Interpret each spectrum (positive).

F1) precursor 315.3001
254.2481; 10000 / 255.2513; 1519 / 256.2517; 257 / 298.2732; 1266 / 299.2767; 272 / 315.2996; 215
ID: C18H39N2O2+; most likely C18H38N2O2 as [M+H]+. No structure assigned. RT = 413 s.
Fragment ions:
254.2481 C16H32NO+
298.2732 C18H36NO2+
315.2996 C18H39N2O2+ (precursor)
Possible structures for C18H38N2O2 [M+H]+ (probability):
N-[2-(2-hydroxyethylamino)ethyl]tetradecanamide, CCCCCCCCCCCCCC(=O)NCCNCCO: 30%
N-(2-aminoethyl)-N-(2-hydroxyethyl)tetradecanamide, CCCCCCCCCCCCCC(=O)N(CCN)CCO: 7%
none of these: 63%

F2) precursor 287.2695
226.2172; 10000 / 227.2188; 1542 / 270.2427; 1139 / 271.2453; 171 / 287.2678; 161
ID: C16H35N2O2+; most likely C16H34N2O2 as [M+H]+. No structure assigned. RT = 370 s.
Fragment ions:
226.2172 C14H28NO+
270.2427 C16H32NO2+
287.2678 C16H35N2O2+ (precursor)
Possible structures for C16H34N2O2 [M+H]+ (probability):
N-[2-(2-hydroxyethylamino)ethyl]dodecanamide, CCCCCCCCCCCC(=O)NCCNCCO: 47%
N-(2-aminoethyl)-N-(2-hydroxyethyl)dodecanamide, CCCCCCCCCCCC(=O)N(CCN)CCO: 5%
none of these: 48%

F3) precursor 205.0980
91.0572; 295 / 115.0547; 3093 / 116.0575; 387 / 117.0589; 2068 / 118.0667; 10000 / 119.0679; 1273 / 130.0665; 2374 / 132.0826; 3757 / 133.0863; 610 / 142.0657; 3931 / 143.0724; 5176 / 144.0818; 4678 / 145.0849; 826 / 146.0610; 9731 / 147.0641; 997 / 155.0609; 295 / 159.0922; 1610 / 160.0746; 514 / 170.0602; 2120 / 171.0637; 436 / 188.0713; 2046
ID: Tryptophan, C11H12N2O2, [M+H]+, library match (level 2). SMILES NC(Cc1c[nH]c2ccccc12)C(=O)O. RT = 168 s.
Fragment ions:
115.0547 C9H7+
118.0667 C8H8N+
130.0665 C9H8N+ indolylmethyl (quinolinium)
132.0826 C9H10N+
142.0657 C10H8N+
144.0818 C10H10N+
146.0610 C9H8NO+
159.0922 C10H11N2+ tryptophan immonium
170.0602 C11H8NO+
188.0713 C11H10NO2+

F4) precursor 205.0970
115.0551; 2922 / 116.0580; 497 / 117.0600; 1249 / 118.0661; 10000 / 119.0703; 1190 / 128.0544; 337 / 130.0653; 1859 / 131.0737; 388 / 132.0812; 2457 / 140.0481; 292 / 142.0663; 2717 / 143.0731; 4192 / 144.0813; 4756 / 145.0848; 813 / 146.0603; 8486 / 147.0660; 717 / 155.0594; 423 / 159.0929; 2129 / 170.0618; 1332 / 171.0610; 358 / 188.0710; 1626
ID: [M+H]+, C11H12N2O2, NC(Cc1c[nH]c2ccccc12)C(=O)O, Tryptophan [level 2] Regioisomers cannot be ruled out by MS2. RT = 166 s.
Fragment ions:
115.0551 C9H7+
118.0661 C8H8N+
130.0653 C9H8N+ indolylmethyl (quinolinium)
132.0812 C9H10N+
142.0663 C10H8N+
144.0813 C10H10N+
146.0603 C9H8NO+
159.0929 C10H11N2+ tryptophan immonium
170.0618 C11H8NO+
188.0710 C11H10NO2+

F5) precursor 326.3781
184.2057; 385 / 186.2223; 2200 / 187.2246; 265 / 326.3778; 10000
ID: Didecyl-dimethylammonium, CCCCCCCCCC[N+](C)(C)CCCCCCCCCC or a close isomer (C22H48N, [M]+). RT = 528 s.
Fragment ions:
184.2057 C12H26N+
186.2223 C12H28N+
326.3778 C22H48N+ (precursor)
Possible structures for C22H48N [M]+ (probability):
Didecyl-dimethylammonium, CCCCCCCCCC[N+](C)(C)CCCCCCCCCC: 96%
none of these: 4%

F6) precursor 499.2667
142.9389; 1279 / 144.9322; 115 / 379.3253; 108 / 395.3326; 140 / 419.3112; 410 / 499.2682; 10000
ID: Formula C23H47O5PS2 ([M+H]+), rings plus double bonds: 1. No structure assigned. RT = 611 s.
Fragment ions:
395.3326 C21H48O4P+
499.2682 C23H48O5PS2+ (precursor)

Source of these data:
Study organism: Homo sapiens
Acquired on: maXis
Health: no asthma
Material: child mattress dust
Title: Mattress Dust
Accession: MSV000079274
